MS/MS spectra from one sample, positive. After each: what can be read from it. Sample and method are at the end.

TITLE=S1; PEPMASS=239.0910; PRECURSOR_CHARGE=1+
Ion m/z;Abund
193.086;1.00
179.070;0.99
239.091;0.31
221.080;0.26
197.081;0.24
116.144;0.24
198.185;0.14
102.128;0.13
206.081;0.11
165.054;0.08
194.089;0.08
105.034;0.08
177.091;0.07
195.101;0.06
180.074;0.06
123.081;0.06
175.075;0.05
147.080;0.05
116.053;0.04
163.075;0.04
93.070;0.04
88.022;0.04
Likely formula C12H14O5 ([M+H]+, ion C12H15O5+). Observed at 0.8 min.
Chance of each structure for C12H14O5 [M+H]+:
- 3-carboxy-4-methyl-5-propylene-2-furanpropanoic acid, CC=Cc1oc(CCC(=O)O)c(C(=O)O)c1C: 40%
- 3,4-dimethyl-5-carboxyethyl-2-furanacrylic acid, Cc1c(C=CC(=O)O)oc(CCC(=O)O)c1C: 5%
- something else: 55%

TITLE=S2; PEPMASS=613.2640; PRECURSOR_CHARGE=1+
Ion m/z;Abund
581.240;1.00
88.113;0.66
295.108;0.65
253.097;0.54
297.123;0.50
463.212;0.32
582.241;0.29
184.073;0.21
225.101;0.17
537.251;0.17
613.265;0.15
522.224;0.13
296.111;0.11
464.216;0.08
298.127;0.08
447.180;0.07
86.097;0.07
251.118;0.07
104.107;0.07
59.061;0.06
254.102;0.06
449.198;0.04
Likely formula C34H36N4O7 ([M+H]+, ion C34H37N4O7+). Likely class: Tetrapyrroles and derivatives. Observed at 0.9 min.

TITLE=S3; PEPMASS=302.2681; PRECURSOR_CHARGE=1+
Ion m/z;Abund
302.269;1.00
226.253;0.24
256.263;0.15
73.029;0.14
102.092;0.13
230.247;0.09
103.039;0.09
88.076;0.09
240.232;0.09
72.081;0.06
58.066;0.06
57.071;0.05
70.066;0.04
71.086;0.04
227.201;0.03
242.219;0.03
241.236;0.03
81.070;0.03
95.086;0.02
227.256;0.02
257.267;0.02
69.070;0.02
Likely formula C17H35NO3 ([M+H]+, ion C17H36NO3+). Observed at 1.0 min.

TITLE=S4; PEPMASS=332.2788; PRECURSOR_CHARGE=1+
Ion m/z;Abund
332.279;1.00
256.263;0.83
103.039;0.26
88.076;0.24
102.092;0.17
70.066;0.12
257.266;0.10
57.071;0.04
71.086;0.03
Ion formula probably C18H38NO4+. Observed at 1.0 min.

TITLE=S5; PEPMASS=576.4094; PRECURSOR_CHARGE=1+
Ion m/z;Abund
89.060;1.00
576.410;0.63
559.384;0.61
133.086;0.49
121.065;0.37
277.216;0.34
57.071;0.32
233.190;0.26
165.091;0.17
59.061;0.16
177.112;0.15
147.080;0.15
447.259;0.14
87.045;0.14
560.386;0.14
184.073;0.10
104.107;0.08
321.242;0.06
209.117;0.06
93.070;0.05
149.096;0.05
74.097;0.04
The ion is C30H58NO9+. Observed at 1.1 min.

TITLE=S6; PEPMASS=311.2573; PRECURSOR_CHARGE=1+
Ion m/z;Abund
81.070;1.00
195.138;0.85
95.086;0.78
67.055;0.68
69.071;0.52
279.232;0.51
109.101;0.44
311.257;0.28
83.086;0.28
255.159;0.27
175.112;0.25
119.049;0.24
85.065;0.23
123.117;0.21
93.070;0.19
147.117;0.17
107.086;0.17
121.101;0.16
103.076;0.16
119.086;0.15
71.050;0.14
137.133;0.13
Level 3: related to FA 18:2, with +CH2O (+30.0106 Da). (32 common, 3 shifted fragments) Formula C19H34O3, [M+H]+. The link is tentative. Observed at 1.1 min.

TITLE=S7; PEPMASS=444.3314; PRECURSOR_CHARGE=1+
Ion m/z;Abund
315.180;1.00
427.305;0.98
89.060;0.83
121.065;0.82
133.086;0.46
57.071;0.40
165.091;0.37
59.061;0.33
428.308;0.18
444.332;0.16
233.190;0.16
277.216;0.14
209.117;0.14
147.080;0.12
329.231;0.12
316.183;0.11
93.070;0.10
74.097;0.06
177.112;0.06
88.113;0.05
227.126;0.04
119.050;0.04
Fragment formulas: 427.305 C24H43O6+, 315.180 C16H27O6+, 121.065 C8H9O+. The ion is C24H46NO6+. Likely class: Benzene and substituted derivatives. Observed at 1.2 min.

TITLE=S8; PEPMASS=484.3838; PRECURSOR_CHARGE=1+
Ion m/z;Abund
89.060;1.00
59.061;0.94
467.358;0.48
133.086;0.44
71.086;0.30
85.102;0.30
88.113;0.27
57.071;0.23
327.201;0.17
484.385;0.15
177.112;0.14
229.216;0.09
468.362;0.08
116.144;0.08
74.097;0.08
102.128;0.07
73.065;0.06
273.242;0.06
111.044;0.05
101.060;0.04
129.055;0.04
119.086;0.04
Fragments: 467.358 C24H51O8+, 133.086 C6H13O3+, 89.060 C4H9O2+. The ion is C24H54NO8+. Likely class: Organooxygen compounds. Observed at 1.2 min.

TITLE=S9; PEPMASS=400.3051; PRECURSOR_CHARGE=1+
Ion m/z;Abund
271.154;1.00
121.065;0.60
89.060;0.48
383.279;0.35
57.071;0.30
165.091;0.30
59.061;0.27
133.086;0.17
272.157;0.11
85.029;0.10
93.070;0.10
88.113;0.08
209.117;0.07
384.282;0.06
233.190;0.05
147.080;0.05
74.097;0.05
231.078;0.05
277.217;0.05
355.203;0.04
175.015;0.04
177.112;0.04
Fragment formulas: 383.279 C22H39O5+, 271.154 C14H23O5+, 121.065 C8H9O+. The ion is C22H42NO5+. Likely class: Benzene and substituted derivatives. Observed at 1.2 min.

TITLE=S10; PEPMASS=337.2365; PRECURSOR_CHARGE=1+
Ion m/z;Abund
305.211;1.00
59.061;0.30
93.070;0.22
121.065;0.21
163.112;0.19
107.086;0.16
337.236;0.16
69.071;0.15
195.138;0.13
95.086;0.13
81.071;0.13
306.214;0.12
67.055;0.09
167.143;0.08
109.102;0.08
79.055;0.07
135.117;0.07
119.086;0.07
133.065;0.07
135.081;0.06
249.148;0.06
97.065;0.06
The ion is C20H33O4+. Observed at 1.2 min.

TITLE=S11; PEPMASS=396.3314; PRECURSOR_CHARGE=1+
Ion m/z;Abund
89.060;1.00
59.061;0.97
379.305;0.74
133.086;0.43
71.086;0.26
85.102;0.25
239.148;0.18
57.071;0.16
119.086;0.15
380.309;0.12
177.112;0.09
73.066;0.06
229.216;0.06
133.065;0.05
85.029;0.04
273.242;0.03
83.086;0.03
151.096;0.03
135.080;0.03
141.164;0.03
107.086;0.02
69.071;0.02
Assigned ions: 379.305 C20H43O6+, 133.086 C6H13O3+, 89.060 C4H9O2+, 85.102 C6H13+, 71.086 C5H11+, 57.071 C4H9+. Likely formula C20H42O6 ([M+NH4]+, ion C20H46NO6+). Likely class: Organooxygen compounds. Observed at 1.2 min.
Chance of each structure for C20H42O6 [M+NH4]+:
- 2-[2-[2-[2-(2-decoxyethoxy)ethoxy]ethoxy]ethoxy]ethanol, CCCCCCCCCCOCCOCCOCCOCCOCCO: 52%
- CCCCC(C)CCCCOCCOCCOCCOCCOCCO: 6%
- CCCCCCC(C)CCOCCOCCOCCOCCOCCO: 5%
- CC(C)CCCCCCCOCCOCCOCCOCCOCCO: 4%
- CCCCCC(C)CCCOCCOCCOCCOCCOCCO: 4%
- something else: 29%

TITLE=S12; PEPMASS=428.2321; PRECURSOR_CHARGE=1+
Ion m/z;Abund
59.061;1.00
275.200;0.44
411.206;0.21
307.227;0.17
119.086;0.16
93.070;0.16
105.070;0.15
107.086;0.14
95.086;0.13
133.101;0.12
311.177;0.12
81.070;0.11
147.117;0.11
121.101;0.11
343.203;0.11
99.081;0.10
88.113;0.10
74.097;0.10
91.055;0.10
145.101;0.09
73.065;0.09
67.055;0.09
Level 4: C27H29N3O2 | [M+H]+. Observed at 1.2 min.

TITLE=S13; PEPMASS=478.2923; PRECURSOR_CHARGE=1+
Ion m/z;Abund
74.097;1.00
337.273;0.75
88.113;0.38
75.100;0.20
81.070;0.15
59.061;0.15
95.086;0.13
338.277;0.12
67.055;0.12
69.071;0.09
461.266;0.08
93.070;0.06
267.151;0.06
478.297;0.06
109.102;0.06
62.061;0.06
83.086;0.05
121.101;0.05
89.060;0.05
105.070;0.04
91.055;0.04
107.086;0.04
Fragments are those of a lysophosphatidylethanolamine. Mass fits LPE 18:2, C23H44NO7P, as [M+H]+. Observed at 1.2 min.

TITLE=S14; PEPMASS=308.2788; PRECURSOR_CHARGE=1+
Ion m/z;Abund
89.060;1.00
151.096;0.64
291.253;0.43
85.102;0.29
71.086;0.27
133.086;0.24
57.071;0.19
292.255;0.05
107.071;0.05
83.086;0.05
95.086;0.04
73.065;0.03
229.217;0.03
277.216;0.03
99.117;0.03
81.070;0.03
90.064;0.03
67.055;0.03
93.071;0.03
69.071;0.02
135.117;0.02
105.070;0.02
Likely formula C16H34O4 ([M+NH4]+, ion C16H38NO4+). Likely class: Organooxygen compounds. Observed at 1.3 min.
Chance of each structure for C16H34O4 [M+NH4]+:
- 2-[2-(2-decoxyethoxy)ethoxy]ethanol, CCCCCCCCCCOCCOCCOCCO: 49%
- 2-[2-[2-(8-methylnonoxy)ethoxy]ethoxy]ethanol, CC(C)CCCCCCCOCCOCCOCCO: 14%
- 2-[2-[2-(3-methylnonoxy)ethoxy]ethoxy]ethanol, CCCCCCC(C)CCOCCOCCOCCO: 6%
- 2-[2-[2-(7-methylnonoxy)ethoxy]ethoxy]ethanol, CCC(C)CCCCCCOCCOCCOCCO: 4%
- something else: 27%

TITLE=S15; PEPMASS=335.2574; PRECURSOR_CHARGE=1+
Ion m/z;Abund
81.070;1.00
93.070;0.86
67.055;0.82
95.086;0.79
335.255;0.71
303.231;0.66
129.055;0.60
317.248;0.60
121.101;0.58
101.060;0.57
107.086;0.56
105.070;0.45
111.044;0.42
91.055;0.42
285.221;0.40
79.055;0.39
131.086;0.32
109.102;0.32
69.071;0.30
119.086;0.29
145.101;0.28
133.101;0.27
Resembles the [M+H]+ spectrum of FA 20:4;O (m/z 321.2424); the precursor differs by +CH2. (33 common, 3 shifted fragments) Ion C21H35O3+, neutral C21H34O3. Suggests one more CH2 (methylated form or homolog). Treat the relationship as a lead only. Observed at 1.4 min.

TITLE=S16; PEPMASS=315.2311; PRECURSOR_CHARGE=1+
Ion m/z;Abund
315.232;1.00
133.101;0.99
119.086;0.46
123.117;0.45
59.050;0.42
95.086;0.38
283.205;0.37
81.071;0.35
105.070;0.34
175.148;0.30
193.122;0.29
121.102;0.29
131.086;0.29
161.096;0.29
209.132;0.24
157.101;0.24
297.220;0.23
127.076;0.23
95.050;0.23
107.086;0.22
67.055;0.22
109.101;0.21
Likely formula C21H30O2 ([M+H]+, ion C21H31O2+). Observed at 1.5 min.
Chance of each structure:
- COC(=O)C=C(C)C=CC=C(C)C=CC1C(C)=CCCC1(C)C as [M+H]+ (in silico): 13%
- COC(=O)C=C(C)C=CC=C(C)C=CC1C(C)C(O)CCC1(C)C as [M+H-H2O]+: 5%
- COC(C)C1=C(C=CC(C)=CC=CC(C)=CC=O)C(C)(C)CC1 as [M+H]+: 4%
- something else: 78%

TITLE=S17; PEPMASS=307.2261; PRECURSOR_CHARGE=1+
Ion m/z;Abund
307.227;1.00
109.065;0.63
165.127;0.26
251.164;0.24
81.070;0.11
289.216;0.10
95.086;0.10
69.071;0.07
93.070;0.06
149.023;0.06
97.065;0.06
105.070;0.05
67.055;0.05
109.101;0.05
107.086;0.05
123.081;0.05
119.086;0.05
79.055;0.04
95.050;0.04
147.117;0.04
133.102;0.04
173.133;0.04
Assigned ions: 165.127 C11H17O+, 109.065 C7H9O+. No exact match. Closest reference: FA 18:3;O2 ([M+H-H2O]+ 293.2111), shifted by +14.0157 (+CH2). (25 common, 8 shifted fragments) Ion formula C19H31O3+. The link is tentative. Observed at 1.6 min.

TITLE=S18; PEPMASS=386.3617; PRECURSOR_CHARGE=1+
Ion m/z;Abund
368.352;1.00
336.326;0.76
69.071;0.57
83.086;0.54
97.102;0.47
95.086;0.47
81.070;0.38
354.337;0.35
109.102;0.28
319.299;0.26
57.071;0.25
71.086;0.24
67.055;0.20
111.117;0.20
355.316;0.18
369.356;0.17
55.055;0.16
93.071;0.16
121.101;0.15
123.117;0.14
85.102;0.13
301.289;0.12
The ion is C23H48NO3+. Likely class: Fatty Acyls. Observed at 1.7 min.

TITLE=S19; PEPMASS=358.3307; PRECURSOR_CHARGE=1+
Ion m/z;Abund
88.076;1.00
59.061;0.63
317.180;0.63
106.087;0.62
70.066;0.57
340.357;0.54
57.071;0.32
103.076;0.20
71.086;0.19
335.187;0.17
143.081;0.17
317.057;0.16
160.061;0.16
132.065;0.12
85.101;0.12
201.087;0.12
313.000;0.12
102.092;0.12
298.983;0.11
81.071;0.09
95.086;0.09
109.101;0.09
The ion is C21H44NO3+. Observed at 2.0 min.

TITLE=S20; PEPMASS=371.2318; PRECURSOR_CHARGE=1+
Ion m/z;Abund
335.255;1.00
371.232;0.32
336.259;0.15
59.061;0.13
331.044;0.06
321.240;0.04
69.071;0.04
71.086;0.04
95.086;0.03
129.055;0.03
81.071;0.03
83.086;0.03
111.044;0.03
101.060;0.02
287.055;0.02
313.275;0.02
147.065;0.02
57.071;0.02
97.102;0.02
Peaks explained: 335.255 C19H36NaO3+, 321.240 C18H34NaO3+. Likely formula C19H37ClO3 ([M+Na]+, ion C19H37ClNaO3+). Observed at 2.3 min.
Chance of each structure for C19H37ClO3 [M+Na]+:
- methyl 9-chloro-10-hydroxyoctadecanoate, CCCCCCCCC(O)C(Cl)CCCCCCCC(=O)OC: 11%
- methyl 10-chloro-9-hydroxyoctadecanoate, CCCCCCCCC(Cl)C(O)CCCCCCCC(=O)OC: 9%
- (3-chloro-2-hydroxypropyl) hexadecanoate, CCCCCCCCCCCCCCCC(=O)OCC(O)CCl: 8%
- methyl 11-chloro-12-hydroxyoctadecanoate, CCCCCCC(O)C(Cl)CCCCCCCCCC(=O)OC: 6%
- methyl 12-chloro-11-hydroxyoctadecanoate, CCCCCCC(Cl)C(O)CCCCCCCCCC(=O)OC: 5%
- something else: 61%

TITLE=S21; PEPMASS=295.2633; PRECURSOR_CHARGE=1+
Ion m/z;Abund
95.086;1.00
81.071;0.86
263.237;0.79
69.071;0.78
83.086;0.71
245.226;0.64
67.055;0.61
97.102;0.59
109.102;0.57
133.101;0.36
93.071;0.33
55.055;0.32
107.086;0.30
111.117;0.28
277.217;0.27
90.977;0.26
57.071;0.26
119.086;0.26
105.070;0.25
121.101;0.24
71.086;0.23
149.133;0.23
The ion is C19H35O2+. Likely class: Fatty Acyls. Observed at 3.4 min.

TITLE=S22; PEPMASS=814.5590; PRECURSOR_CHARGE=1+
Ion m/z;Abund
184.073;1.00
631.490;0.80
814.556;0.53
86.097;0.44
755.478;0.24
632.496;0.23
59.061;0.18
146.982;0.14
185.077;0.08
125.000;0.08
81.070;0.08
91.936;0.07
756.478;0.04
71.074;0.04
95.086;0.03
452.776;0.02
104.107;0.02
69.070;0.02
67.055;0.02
The ion is C42H82NNaO10P+. Likely class: Glycerophospholipids. Observed at 3.4 min.

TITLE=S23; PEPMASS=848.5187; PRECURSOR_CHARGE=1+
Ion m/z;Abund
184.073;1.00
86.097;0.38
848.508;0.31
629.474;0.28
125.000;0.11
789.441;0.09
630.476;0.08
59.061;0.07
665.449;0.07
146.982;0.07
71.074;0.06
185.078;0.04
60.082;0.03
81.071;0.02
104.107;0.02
The ion is C48H76NNaO8P+. Likely class: Glycerophospholipids. Another ion of the same compound would help confirm this. Observed at 3.5 min.

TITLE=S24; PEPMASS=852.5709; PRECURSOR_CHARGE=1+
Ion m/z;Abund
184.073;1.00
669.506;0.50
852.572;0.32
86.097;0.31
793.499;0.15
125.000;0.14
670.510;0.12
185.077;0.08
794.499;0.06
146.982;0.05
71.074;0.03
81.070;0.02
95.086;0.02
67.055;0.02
Peaks explained: 794.499 C41H74NNaO10P+, 793.499 C42H75NaO10P+, 86.097 C5H12N+. The ion is C45H84NNaO10P+. Likely class: Glycerophospholipids. Observed at 4.9 min.

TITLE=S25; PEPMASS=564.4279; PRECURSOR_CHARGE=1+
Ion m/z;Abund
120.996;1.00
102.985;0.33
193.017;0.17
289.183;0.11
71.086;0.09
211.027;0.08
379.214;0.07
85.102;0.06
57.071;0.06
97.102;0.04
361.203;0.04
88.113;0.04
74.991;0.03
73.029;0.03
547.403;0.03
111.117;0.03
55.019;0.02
The ion is C30H62NO6S+. Likely class: Carboxylic acids and derivatives. Observed at 6.0 min.

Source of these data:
Organism or sample type: Homo sapiens
Extract: chloroform/methanol (2:1)
Material: plasma
Title: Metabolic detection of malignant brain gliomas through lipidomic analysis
Tags: Malignant brain gliomas, Lipidomics
MassIVE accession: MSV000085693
